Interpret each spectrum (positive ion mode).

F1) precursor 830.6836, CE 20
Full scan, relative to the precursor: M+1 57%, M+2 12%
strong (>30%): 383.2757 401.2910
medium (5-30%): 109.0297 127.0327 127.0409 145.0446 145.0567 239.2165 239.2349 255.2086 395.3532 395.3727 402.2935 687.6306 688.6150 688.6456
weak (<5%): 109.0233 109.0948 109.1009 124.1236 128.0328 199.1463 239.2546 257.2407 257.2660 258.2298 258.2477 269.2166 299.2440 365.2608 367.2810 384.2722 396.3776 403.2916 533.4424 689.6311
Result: Fragments: 688.6456 C41H86NO6+, 401.2910 C22H41O6+, 383.2757 C29H35+. Ion formula C51H92NO7+; adduct and structure open. Estimated probability 0.99. It comes off at 6.0 min.

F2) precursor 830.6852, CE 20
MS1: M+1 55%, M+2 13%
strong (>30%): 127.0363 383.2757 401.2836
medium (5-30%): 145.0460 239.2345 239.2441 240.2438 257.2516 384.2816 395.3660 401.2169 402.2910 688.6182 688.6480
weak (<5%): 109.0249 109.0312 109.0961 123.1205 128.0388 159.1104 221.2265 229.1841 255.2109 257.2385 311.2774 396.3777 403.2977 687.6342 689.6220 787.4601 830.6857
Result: Ion C51H92NO7+, likely [M+NH4]+ of C51H88O7; structure open. Class: Steroids and steroid derivatives. Estimated probability 0.96. It comes off at 6.0 min.
Structure candidates for C51H88O7 [M+NH4]+, most likely first: 30% CCCCCCCCCCCCCCCC(=O)OCC1OC(OC2CCC3(C)C(CC=C4C3CCC3(C)C4CCC3C(C)C=CC(CC)C(C)C)C2)C(O)C(O)C1O; 70% not listed

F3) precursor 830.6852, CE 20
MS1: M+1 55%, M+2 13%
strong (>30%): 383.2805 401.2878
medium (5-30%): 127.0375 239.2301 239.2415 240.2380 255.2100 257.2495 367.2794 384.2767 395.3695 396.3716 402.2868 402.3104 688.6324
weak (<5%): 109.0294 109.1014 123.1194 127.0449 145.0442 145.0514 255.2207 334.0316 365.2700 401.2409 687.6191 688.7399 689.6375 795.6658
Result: Assigned ions: 402.2868 C21H40NO6+, 401.2878 C22H41O6+, 395.3695 C29H47+, 383.2805 C22H39O5+. Ion C51H92NO7+, likely [M+NH4]+ of C51H88O7; structure open. Class: Steroids and steroid derivatives. Estimated probability 0.95. It comes off at 6.0 min.
Structure candidates for C51H88O7 [M+NH4]+, most likely first: 30% CCCCCCCCCCCCCCCC(=O)OCC1OC(OC2CCC3(C)C(CC=C4C3CCC3(C)C4CCC3C(C)C=CC(CC)C(C)C)C2)C(O)C(O)C1O; 70% not listed

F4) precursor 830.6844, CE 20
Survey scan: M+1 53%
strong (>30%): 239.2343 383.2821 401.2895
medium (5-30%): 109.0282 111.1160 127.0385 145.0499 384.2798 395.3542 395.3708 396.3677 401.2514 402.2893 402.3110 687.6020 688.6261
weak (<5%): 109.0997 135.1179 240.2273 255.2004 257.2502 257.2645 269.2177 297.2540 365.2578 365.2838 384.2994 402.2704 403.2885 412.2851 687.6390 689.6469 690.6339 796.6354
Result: Ion formula C51H92NO7+; adduct and structure open. Class: Steroids and steroid derivatives. Estimated probability 0.99. It comes off at 6.0 min.

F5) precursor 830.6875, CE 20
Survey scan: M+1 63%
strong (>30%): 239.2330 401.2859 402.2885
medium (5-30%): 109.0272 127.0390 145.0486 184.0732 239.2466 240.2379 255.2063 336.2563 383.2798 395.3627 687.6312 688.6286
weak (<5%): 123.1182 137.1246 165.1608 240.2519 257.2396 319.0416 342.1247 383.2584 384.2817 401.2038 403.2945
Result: Ion formula C51H92NO7+; adduct and structure open. Class: Steroids and steroid derivatives. Estimated probability 0.95. It comes off at 6.1 min.

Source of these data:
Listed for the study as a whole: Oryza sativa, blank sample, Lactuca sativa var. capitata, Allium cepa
Acquired on: Waters Xevo G2 Q-Tof
Sample: organism: Cucurbita maxima; tissue: fruit storage parenchyma(fruit flesh)
Study: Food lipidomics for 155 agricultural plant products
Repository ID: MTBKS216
